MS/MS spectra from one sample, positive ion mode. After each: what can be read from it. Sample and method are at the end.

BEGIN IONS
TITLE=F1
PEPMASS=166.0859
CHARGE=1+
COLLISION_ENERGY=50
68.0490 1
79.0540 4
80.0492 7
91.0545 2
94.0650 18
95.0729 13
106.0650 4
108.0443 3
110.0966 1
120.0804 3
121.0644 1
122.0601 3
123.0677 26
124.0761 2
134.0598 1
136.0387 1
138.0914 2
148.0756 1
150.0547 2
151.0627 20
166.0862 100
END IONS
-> The ion is C9H12NO2+. (p = 0.99). Elutes at 50 s.
Assigned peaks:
68.0490: C4H6N+ (loss of C5H6O2)
79.0540: C6H7+ (loss of C3H5NO2)
80.0492: C5H6N+ (loss of C4H6O2)
91.0545: C7H7+ (loss of C2H5NO2)
94.0650: C6H8N+ (loss of C3H4O2)
106.0650: C7H8N+ (loss of C2H4O2)
108.0443: C6H6NO+ (loss of C3H6O)
110.0966: C7H12N+ (loss of C2O2)
120.0804: C8H10N+ (loss of CH2O2)
121.0644: C8H9O+ (loss of CH3NO)
122.0601: C7H8NO+ (loss of C2H4O)
123.0677: C7H9NO+•
124.0761: C7H10NO+ (loss of C2H2O)
134.0598: C8H8NO+ (loss of CH4O)
136.0387: C7H6NO2+ (loss of C2H6)
138.0914: C8H12NO+ (loss of CO)
150.0547: C8H8NO2+ (loss of CH4)
151.0627: C8H9NO2+•
166.0862: precursor

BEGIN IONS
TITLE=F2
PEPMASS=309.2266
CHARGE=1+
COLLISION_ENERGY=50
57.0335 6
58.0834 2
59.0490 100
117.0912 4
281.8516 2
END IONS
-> Likely formula C15H32O6 ([M+H]+, ion C15H33O6+). Class: Organooxygen compounds. (p = 1.00). Elutes at 50 s.
Candidates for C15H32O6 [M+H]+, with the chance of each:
PPG (5), CC(O)COC(C)COC(C)COC(C)COC(C)CO, p=28%
CC(O)COCC(C)OC(C)COCC(C)OC(C)CO, p=8%
CC(O)COC(C)COCC(C)OCC(C)OCC(C)O, p=4%
OCCCOCCCOCCCOCCCOCCCO, p=3%
not listed, p=57%
Assigned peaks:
57.0335: C3H5O+
59.0490: C3H7O+
117.0912: C6H13O2+

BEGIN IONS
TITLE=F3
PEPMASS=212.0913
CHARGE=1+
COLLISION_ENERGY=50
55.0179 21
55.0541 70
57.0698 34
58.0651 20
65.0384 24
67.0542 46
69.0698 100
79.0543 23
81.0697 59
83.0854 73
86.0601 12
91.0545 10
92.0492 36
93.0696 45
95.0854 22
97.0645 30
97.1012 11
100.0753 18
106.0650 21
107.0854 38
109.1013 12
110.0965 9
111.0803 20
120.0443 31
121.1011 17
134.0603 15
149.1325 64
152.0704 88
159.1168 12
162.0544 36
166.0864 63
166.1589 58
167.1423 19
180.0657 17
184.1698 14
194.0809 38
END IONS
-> The ion is C10H14NO4+. (p = 0.99). Elutes at 51 s.
Assigned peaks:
55.0179: C3H3O+
55.0541: C4H7+
57.0698: C4H9+
58.0651: C3H8N+
65.0384: C5H5+
67.0542: C5H7+
69.0698: C5H9+
79.0543: C6H7+
81.0697: C6H9+
83.0854: C6H11+
86.0601: C4H8NO+
91.0545: C7H7+
92.0492: C6H6N+
93.0696: C7H9+
95.0854: C7H11+
97.0645: C6H9O+
97.1012: C7H13+
100.0753: C5H10NO+
106.0650: C7H8N+
107.0854: C8H11+
109.1013: C8H13+
110.0965: C7H12N+
111.0803: C7H11O+
120.0443: C7H6NO+ (loss of C3H8O3)
121.1011: C9H13+ (loss of CHNO4)
134.0603: C8H8NO+ (loss of C2H6O3)
152.0704: C8H10NO2+ (loss of C2H4O2)
162.0544: C9H8NO2+ (loss of CH6O2)
166.0864: C9H12NO2+ (loss of CH2O2)
180.0657: C9H10NO3+ (loss of CH4O)
194.0809: C10H12NO3+ (loss of H2O)

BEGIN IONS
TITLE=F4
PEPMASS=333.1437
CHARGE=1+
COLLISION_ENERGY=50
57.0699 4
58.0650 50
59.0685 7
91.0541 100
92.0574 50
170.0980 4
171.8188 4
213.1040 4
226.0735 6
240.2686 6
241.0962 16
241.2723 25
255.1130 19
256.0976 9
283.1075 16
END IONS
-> The ion is C17H21N2O5+. This ion alone may not settle the call. (p = 0.95). Elutes at 52 s.
Assigned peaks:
57.0699: C4H9+
58.0650: C3H8N+
91.0541: C7H7+
241.0962: C14H13N2O2+ (loss of C3H8O3)
255.1130: C15H15N2O2+ (loss of C2H6O3)
283.1075: C16H15N2O3+ (loss of CH6O2)

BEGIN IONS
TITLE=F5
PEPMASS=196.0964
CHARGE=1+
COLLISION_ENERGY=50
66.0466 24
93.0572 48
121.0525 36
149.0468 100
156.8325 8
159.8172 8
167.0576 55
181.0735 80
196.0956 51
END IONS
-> Likely formula C10H13NO3 ([M+H]+, ion C10H14NO3+). Class: Benzene and substituted derivatives. (p = 0.78). Elutes at 52 s.
Candidates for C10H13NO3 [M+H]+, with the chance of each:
Damascenine, CNc1c(OC)cccc1C(=O)OC, p=22%
not listed, p=78%
Assigned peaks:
93.0572: C6H7N+•
121.0525: C7H7NO+•
149.0468: C8H7NO2+•
167.0576: C8H9NO3+•
181.0735: C9H11NO3+•
196.0956: precursor

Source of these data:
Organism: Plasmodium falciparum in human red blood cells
MS platform: Thermo Orbitrap Exploris 240
Treatment: vehicle (DMSO)
Strain: PfD7-GFP
Material: red blood cells
Time: 8 h
Health: infected
Run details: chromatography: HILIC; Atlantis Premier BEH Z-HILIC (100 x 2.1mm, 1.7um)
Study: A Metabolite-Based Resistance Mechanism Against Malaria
